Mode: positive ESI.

{"spectrumId": "S1", "precMz": 378.2129, "charge": "1+", "mz": [67.0547, 81.0701, 83.0856, 84.0809, 93.0700, 95.0856, 97.1013, 99.0442, 107.0493, 107.0857, 111.0443, 121.0650, 125.0598, 125.0963, 135.0808, 135.1171, 145.1014, 151.0756, 153.0912, 163.1120, 175.0604, 181.0863, 181.1225, 189.1124, 191.1071, 209.1175, 209.1537, 227.1279, 237.1485, 245.1384, 255.1594, 257.1285, 303.1338, 325.1646, 343.1752, 345.1546], "int": [11, 15, 12, 11, 17, 15, 11, 11, 15, 19, 11, 16, 11, 25, 19, 12, 14, 21, 12, 27, 12, 11, 11, 13, 38, 68, 10, 100, 15, 23, 18, 17, 23, 10, 13, 28], "annotation": ["C5H7+", "C6H9+", "C6H11+", "", "C7H9+", "C7H11+", "C7H13+", "C5H7O2+", "C7H7O+", "C8H11+", "C6H7O2+", "C8H9O+", "C7H9O2+", "C8H13O+", "C9H11O+", "C10H15+", "C11H13+", "C9H11O2+", "C9H13O2+", "C11H15O+", "C7H11O5+", "C10H13O3+ loss of C7H19NO5", "C11H17O2+ loss of C6H15NO6", "C9H17O4+ loss of C8H15NO4", "C12H15O2+ loss of C5H17NO6", "", "C13H21O2+ loss of C4H11NO6", "C12H19O4+ loss of C5H13NO4", "C14H21O3+ loss of C3H11NO5", "C12H21O5+ loss of C5H11NO3", "C14H23O4+ loss of C3H9NO4", "", "", "C17H25O6+ loss of 2 H2O + NH3", "C17H27O7+ loss of H2O + NH3", ""]}
ID: Ion C17H32NO8+, likely [M+NH4]+ of C17H28O8; structure open. RT = 3.3 min

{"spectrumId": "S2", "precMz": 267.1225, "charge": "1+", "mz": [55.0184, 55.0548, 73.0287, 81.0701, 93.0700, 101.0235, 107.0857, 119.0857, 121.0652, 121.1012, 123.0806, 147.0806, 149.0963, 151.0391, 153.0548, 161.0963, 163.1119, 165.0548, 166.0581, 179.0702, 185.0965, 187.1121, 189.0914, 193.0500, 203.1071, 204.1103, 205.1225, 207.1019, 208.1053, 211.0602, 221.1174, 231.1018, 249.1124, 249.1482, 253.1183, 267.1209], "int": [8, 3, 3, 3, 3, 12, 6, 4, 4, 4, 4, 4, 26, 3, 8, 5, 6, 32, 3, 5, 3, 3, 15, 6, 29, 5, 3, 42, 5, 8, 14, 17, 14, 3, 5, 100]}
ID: No annotation. RT = 3.3 min

{"spectrumId": "S3", "precMz": 281.1023, "charge": "1+", "mz": [81.0701, 93.0700, 95.0856, 99.0441, 107.0855, 109.0651, 109.1013, 111.0808, 119.0857, 125.0599, 133.1015, 135.0809, 137.0602, 137.0966, 149.0965, 153.0551, 153.0912, 161.0599, 161.0961, 175.0757, 177.0911, 179.0706, 180.0736, 191.1069, 193.0863, 195.1019, 203.0711, 221.0810, 222.0845, 235.0967, 239.0915, 240.0947, 263.0919, 263.1271, 263.1646, 281.1031], "int": [5, 4, 5, 4, 5, 6, 4, 4, 4, 5, 3, 15, 3, 3, 5, 8, 3, 7, 4, 6, 4, 100, 12, 4, 6, 4, 9, 98, 11, 5, 67, 9, 9, 3, 6, 10], "annotation": ["C6H9+", "C7H9+ loss of C7H8O6", "C7H11+ loss of C7H6O6", "", "C8H11+ loss of C6H6O6", "C7H9O+ loss of C7H8O5", "", "", "C9H11+ loss of C5H6O6", "C7H9O2+ loss of C7H8O4", "", "C9H11O+ loss of C5H6O5", "", "", "C10H13O+ loss of C4H4O5", "C8H9O3+ loss of C6H8O3", "", "C10H9O2+ loss of C4H8O4", "", "C11H11O2+ loss of C3H6O4", "C11H13O2+ loss of C3H4O4", "C10H11O3+ loss of C4H6O3", "", "", "C11H13O3+ loss of C3H4O3", "C11H15O3+ loss of C3H2O3", "C12H11O3+ loss of C2H6O3", "C12H13O4+ loss of C2H4O2", "", "C13H15O4+ loss of CH2O2", "C12H15O5+ loss of C2H2O", "", "C14H15O5+ loss of H2O", "", "", "precursor"]}
ID: Ion C14H17O6+, likely [M+H]+ of C14H16O6; structure open. RT = 3.3 min

{"spectrumId": "S4", "precMz": 285.1338, "charge": "1+", "mz": [69.0703, 81.0701, 95.0856, 101.0235, 105.0701, 107.0857, 109.0651, 109.1014, 111.0807, 119.0858, 121.0651, 121.1014, 123.0807, 125.0601, 133.1014, 145.1017, 149.0963, 153.0549, 163.1118, 165.0548, 167.0705, 189.0913, 193.0500, 203.1070, 205.1228, 207.1020, 208.1055, 211.0603, 221.1175, 223.1337, 231.1019, 249.1124, 249.1852, 250.1154, 251.1280, 267.1234], "int": [8, 10, 11, 7, 8, 10, 7, 11, 11, 7, 8, 12, 12, 11, 7, 8, 26, 22, 8, 39, 27, 13, 9, 21, 10, 100, 12, 22, 13, 12, 12, 45, 9, 8, 9, 22], "annotation": ["C5H9+", "C6H9+", "C7H11+ loss of C7H10O6", "C4H5O3+ loss of C10H16O3", "C8H9+ loss of C6H12O6", "C8H11+ loss of C6H10O6", "C7H9O+ loss of C7H12O5", "C8H13+ loss of C6H8O6", "C7H11O+ loss of C7H10O5", "C9H11+ loss of C5H10O6", "C8H9O+ loss of C6H12O5", "C9H13+ loss of C5H8O6", "C8H11O+ loss of C6H10O5", "C7H9O2+ loss of C7H12O4", "C10H13+ loss of C4H8O6", "C11H13+ loss of C3H8O6", "C10H13O+ loss of C4H8O5", "C8H9O3+ loss of C6H12O3", "C11H15O+ loss of C3H6O5", "C9H9O3+ loss of C5H12O3", "C9H11O3+ loss of C5H10O3", "C12H13O2+ loss of C2H8O4", "", "C13H15O2+ loss of CH6O4", "C13H17O2+ loss of CH4O4", "C12H15O3+ loss of C2H6O3", "", "C10H11O5+ loss of C4H10O", "C13H17O3+ loss of CH2O2 + H2O", "C13H19O3+ loss of CH2O3", "C14H15O3+ loss of 3 H2O", "C14H17O4+ loss of 2 H2O", "", "", "", "C14H19O5+ loss of H2O"]}
ID: Ion C14H21O6+, likely [M+H]+ of C14H20O6; structure open. RT = 3.3 min.
Ranked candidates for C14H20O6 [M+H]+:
0.20 Cc1c(CCCC(C)O)oc(CCC(=O)O)c1C(=O)O
0.80 none of these

{"spectrumId": "S5", "precMz": 496.3034, "charge": "1+", "mz": [60.0813, 86.0966, 104.1071, 125.0003, 180.1023, 184.0737, 185.0772, 202.0846, 203.0878, 478.2915], "int": [2, 11, 19, 4, 2, 100, 5, 4, 3, 3], "annotation": ["", "C5H12N+", "C5H14NO+", "", "", "C5H15NO4P+", "", "", "", ""]}
ID: [M+H]+ of PC 15:0, C23H46NO8P. RT = 3.4 min

{"spectrumId": "S6", "precMz": 340.1755, "charge": "1+", "mz": [55.0548, 69.0702, 81.0701, 83.0857, 84.0891, 93.0699, 95.0856, 107.0858, 109.1013, 111.0444, 111.0805, 119.0858, 123.0808, 126.0916, 127.0949, 137.0600, 137.0966, 139.0753, 153.0913, 159.1163, 164.0706, 165.0552, 182.0813, 183.0651, 194.1181, 197.0813, 287.1646, 305.1748, 340.1755], "int": [15, 2, 5, 38, 3, 3, 4, 3, 4, 2, 3, 3, 2, 100, 6, 8, 2, 2, 2, 2, 3, 6, 2, 2, 3, 7, 3, 3, 6], "annotation": ["C4H7+", "", "C6H9+", "C6H11+", "", "", "C7H11+", "", "", "", "", "", "", "C7H12NO+", "", "C8H9O2+", "", "", "", "", "", "C9H9O3+ loss of C8H17NO3", "", "", "", "C10H13O4+ loss of C7H13NO2", "", "", "precursor"]}
ID: Tentative composition C17H26NO6+. RT = 3.4 min

{"spectrumId": "S7", "precMz": 336.1806, "charge": "1+", "mz": [55.0548, 71.0859, 81.0701, 83.0857, 91.0543, 99.0805, 120.0810, 126.0916, 130.0655, 131.0688, 146.0966, 176.0709, 177.0742, 192.1021, 210.1128, 211.1164, 222.0764, 223.0800, 274.2166, 290.1753, 291.1786, 292.2272, 326.1565, 336.1790], "int": [3, 3, 2, 3, 3, 4, 2, 4, 41, 5, 7, 100, 11, 7, 14, 3, 25, 3, 3, 15, 3, 3, 4, 5], "annotation": ["", "", "", "", "", "", "", "C7H12NO+", "C9H8N+", "", "C10H12N+ loss of C8H14O5", "C10H10NO2+ loss of C8H16O3", "", "C11H14NO2+ loss of C7H12O3", "C11H16NO3+ loss of C7H10O2", "", "C11H12NO4+ loss of C7H14O", "", "", "C17H24NO3+ loss of CH2O2", "", "", "", "precursor"]}
ID: Ion C18H26NO5+, likely [M+H]+ of C18H25NO5; structure open. RT = 3.4 min.
Ranked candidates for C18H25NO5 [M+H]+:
0.17 CCCCCC(=O)CC(NC(Cc1ccccc1)C(=O)O)C(=O)O (in silico)
0.83 none of these

{"spectrumId": "S8", "precMz": 308.2010, "charge": "1+", "mz": [91.0543, 119.0858, 141.0702, 142.0735, 292.2272, 308.2012], "int": [4, 5, 100, 12, 6, 8], "annotation": ["C7H7+", "C9H11+ loss of C12H15NO", "C11H9+ loss of C10H17NO", "", "", "precursor"]}
ID: Composition C21H26NO+; not identified further. Likely class: Naphthalenes. RT = 3.4 min

{"spectrumId": "S9", "precMz": 283.1180, "charge": "1+", "mz": [81.0701, 85.0650, 89.0598, 93.0700, 95.0856, 105.0700, 107.0858, 119.0857, 135.0807, 137.0965, 139.0758, 141.0552, 145.1016, 151.1121, 163.0755, 165.0550, 165.0913, 177.0550, 179.0704, 183.1020, 191.1072, 201.0914, 203.1073, 205.0864, 219.1019, 219.1384, 223.0968, 229.0859, 237.1125, 237.1487, 247.0969, 248.0999, 249.1486, 265.1076, 265.1434, 283.1179], "int": [16, 15, 13, 14, 13, 13, 16, 21, 13, 18, 13, 16, 20, 24, 13, 42, 25, 16, 20, 96, 77, 21, 25, 60, 100, 15, 59, 17, 74, 30, 86, 15, 12, 90, 17, 17], "annotation": ["C6H9+", "C5H9O+ loss of C9H10O5", "C4H9O2+ loss of C10H10O4", "C7H9+ loss of C7H10O6", "C7H11+ loss of C7H8O6", "C8H9+ loss of C6H10O6", "C8H11+ loss of C6H8O6", "C9H11+ loss of C5H8O6", "C9H11O+ loss of C5H8O5", "C9H13O+ loss of C5H6O5", "C8H11O2+ loss of C6H8O4", "C7H9O3+ loss of C7H10O3", "C11H13+ loss of C3H6O6", "C10H15O+ loss of C4H4O5", "C10H11O2+ loss of C4H8O4", "C9H9O3+ loss of C5H10O3", "C10H13O2+ loss of C4H6O4", "C10H9O3+ loss of C4H10O3", "C10H11O3+ loss of C4H8O3", "C10H15O3+ loss of C4H4O3", "C12H15O2+ loss of C2H4O4", "C13H13O2+ loss of CH6O4", "C13H15O2+ loss of CH4O4", "C12H13O3+ loss of C2H6O3", "C13H15O3+ loss of CH2O2 + H2O", "", "C12H15O4+ loss of C2H4O2", "C14H13O3+ loss of 3 H2O", "C13H17O4+ loss of CH2O2", "", "C14H15O4+ loss of 2 H2O", "", "", "C14H17O5+ loss of H2O", "", "precursor"]}
ID: Ion C14H19O6+, likely [M+H]+ of C14H18O6; structure open. RT = 3.6 min.
Ranked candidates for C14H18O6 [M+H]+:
0.38 CC1CCC2C(=O)C(=O)OC3OC4(C)CCC1C32OO4
0.03 CC1C(=O)OC2OC3(C)CCC4CC(=O)CC1C42OO3
0.59 none of these

{"spectrumId": "S10", "precMz": 392.2291, "charge": "1+", "mz": [57.0704, 67.0547, 71.0859, 79.0545, 81.0701, 83.0858, 85.0649, 93.0700, 95.0857, 107.0857, 113.0598, 119.0857, 121.0650, 123.0807, 125.0965, 131.0857, 133.1017, 135.0809, 147.1172, 149.0236, 149.1328, 150.0267, 167.0341, 167.1433, 173.1327, 183.1176, 191.1437, 201.1280, 209.1541, 219.1383, 237.1486, 238.1523, 245.1391, 255.1593, 256.1631, 357.1910], "int": [15, 8, 15, 7, 9, 5, 7, 6, 11, 8, 5, 4, 8, 6, 5, 4, 5, 11, 6, 100, 5, 13, 9, 6, 11, 5, 6, 10, 13, 23, 28, 6, 4, 61, 8, 7], "annotation": ["C4H9+", "C5H7+", "C5H11+", "C6H7+", "C6H9+", "C6H11+", "C5H9O+", "C7H9+", "C7H11+", "C8H11+", "C6H9O2+", "C9H11+", "C8H9O+", "C8H11O+", "C8H13O+", "C10H11+", "C10H13+", "C9H11O+", "C11H15+", "C8H5O3+", "C11H17+", "", "C8H7O4+", "C11H19O+", "C13H17+", "C14H15+", "C13H19O+", "C14H17O+ loss of C4H17NO7", "C13H21O2+ loss of C5H13NO6", "", "", "", "C12H21O5+ loss of C6H13NO3", "C14H23O4+ loss of C4H11NO4", "", "C18H29O7+ loss of H2O + NH3"]}
ID: Ion C18H34NO8+, likely [M+NH4]+ of C18H30O8; structure open. RT = 3.6 min

{"spectrumId": "S11", "precMz": 627.3391, "charge": "1+", "mz": [83.0857, 89.0598, 91.8924, 108.0808, 126.0914, 148.0761, 149.0599, 150.0916, 151.0949, 154.0865, 166.0865, 168.1021, 169.1057, 176.1072, 180.1021, 202.0845, 204.0636, 231.1495, 233.1650, 273.1599, 274.1624, 275.1392, 275.1756, 291.1705, 292.1742, 293.1862, 294.1897, 303.1712, 325.1529, 327.1322, 359.1605, 377.1711, 499.2175], "int": [4, 2, 2, 10, 8, 6, 2, 36, 3, 6, 24, 52, 6, 2, 13, 5, 4, 8, 3, 12, 2, 2, 15, 100, 18, 19, 4, 7, 4, 11, 3, 6, 2], "annotation": ["", "", "", "C7H10N+", "C7H12NO+", "C9H10NO+", "", "C9H12NO+", "", "C8H12NO2+", "C9H12NO2+", "C9H14NO2+", "", "", "C10H14NO2+", "", "", "C14H19N2O+", "", "C16H21N2O2+", "", "", "C16H23N2O2+", "C16H23N2O3+", "", "C16H25N2O3+", "", "C17H23N2O3+", "", "C15H21NO7+•", "", "C19H25N2O6+", ""]}
ID: Ion C33H47N4O8+, likely [M+H]+ of C33H46N4O8; structure open. RT = 3.7 min

{"spectrumId": "S12", "precMz": 347.2437, "charge": "1+", "mz": [67.0546, 69.0702, 79.0545, 81.0702, 83.0858, 85.0650, 91.0542, 93.0700, 95.0855, 97.1014, 105.0701, 107.0856, 109.1013, 119.0857, 121.1014, 123.0807, 125.0599, 125.0965, 133.1014, 135.1171, 145.1015, 147.1173, 149.0963, 155.1068, 173.1175, 177.1277, 195.1385, 222.1487, 257.1902, 275.2008, 276.2043, 285.1236, 293.2113, 294.2152, 295.2276, 317.1505], "int": [38, 16, 15, 44, 24, 14, 17, 32, 46, 18, 20, 50, 39, 17, 29, 24, 14, 45, 34, 17, 19, 20, 17, 43, 61, 16, 22, 26, 16, 100, 22, 28, 38, 15, 16, 17], "annotation": ["C5H7+", "C5H9+", "C6H7+", "C6H9+", "C6H11+", "C5H9O+", "C7H7+", "C7H9+", "C7H11+", "C7H13+", "C8H9+", "C8H11+", "C8H13+", "C9H11+", "C9H13+", "C8H11O+", "C7H9O2+", "C8H13O+", "C10H13+", "C10H15+", "C11H13+", "C11H15+", "C10H13O+ loss of C8H22O5", "C9H15O2+ loss of C9H20O4", "C9H17O3+ loss of C9H18O3", "C12H17O+ loss of C6H18O5", "", "", "C18H25O+ loss of H10O5", "C18H27O2+ loss of H8O4", "", "", "C18H29O3+ loss of 3 H2O", "", "", ""]}
ID: Ion C18H35O6+, likely [M+H]+ of C18H34O6; structure open. RT = 3.7 min

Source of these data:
Organism: Homo sapiens
MS platform: Q Exactive
Study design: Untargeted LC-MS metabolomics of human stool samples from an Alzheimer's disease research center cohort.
Material: stool
Project: U19 Stanford ADRC Samples
